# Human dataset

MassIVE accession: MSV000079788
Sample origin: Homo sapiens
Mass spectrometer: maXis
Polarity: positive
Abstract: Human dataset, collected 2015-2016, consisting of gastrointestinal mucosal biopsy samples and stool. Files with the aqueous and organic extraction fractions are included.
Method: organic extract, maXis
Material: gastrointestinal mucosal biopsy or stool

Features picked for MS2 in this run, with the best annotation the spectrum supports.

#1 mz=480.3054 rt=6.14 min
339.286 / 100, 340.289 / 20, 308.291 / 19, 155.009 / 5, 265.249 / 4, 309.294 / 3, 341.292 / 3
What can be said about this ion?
Fragments are those of a lysophosphatidylethanolamine. Mass fits LPE 18:1, C23H46NO7P, as [M+H]+. Double-bond position and branching are not determined.
Peak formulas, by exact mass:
339.286 C21H39O3+ (loss of C2H8NO4P)
155.009 C3H8O5P+

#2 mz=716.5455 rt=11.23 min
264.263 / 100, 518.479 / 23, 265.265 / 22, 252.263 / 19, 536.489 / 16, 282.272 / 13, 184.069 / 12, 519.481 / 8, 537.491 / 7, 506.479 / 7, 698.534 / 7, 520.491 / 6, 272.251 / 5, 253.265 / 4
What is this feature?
C39H68F2N9O+ fits the precursor and fragments; [M+H]+ of C39H67F2N9O. Structure not assigned.
Peak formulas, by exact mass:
698.534 C39H66F2N9+ (loss of H2O)
264.263 C9H30N9+

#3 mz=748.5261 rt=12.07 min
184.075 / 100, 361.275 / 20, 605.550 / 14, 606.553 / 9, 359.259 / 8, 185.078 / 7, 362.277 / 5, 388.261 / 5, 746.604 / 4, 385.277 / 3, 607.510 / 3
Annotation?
Best ion formula, uncertain: C43H75NO7P+. Class: Glycerophospholipids. Confidence 0.86.
Peak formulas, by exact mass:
605.550 C39H73O4+ (loss of C4H2NO3P)
361.275 C23H37O3+
359.259 C23H35O3+
184.075 C12H10NO+

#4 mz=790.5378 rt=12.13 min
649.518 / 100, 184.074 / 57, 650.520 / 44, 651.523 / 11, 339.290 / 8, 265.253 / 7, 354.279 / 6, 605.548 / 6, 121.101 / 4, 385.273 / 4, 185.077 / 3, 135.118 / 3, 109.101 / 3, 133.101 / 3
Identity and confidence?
Ion formula C45H77NO8P+; adduct and structure open. Class: Glycerophospholipids. Confidence 1.00.
Peak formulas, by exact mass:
649.518 C43H69O4+ (loss of C2H8NO4P)
605.548 C39H73O4+ (loss of C6H4NO4P)
354.279 C24H36NO+
339.290 C21H39O3+
265.253 C18H33O+

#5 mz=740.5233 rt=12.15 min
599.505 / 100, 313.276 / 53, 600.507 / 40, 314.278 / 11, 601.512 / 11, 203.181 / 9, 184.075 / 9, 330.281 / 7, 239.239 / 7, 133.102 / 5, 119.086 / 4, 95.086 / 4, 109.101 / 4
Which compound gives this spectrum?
Ion formula C41H75NO8P+; adduct and structure open. Class: Glycerophospholipids. Confidence 1.00.
Peak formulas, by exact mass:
599.505 C39H67O4+ (loss of C2H8NO4P)
330.281 C22H36NO+
184.075 C12H10NO+
133.102 C10H13+
119.086 C9H11+

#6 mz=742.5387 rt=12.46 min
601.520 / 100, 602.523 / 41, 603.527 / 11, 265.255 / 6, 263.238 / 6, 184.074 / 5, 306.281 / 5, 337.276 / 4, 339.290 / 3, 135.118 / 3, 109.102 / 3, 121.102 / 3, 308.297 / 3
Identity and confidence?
phosphatidylethanolamine; PE 36:3; C41H76NO8P; [M+H]+.
Peak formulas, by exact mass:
601.520 C39H69O4+ (loss of C2H8NO4P)
306.281 C20H36NO+
263.238 C18H31O+
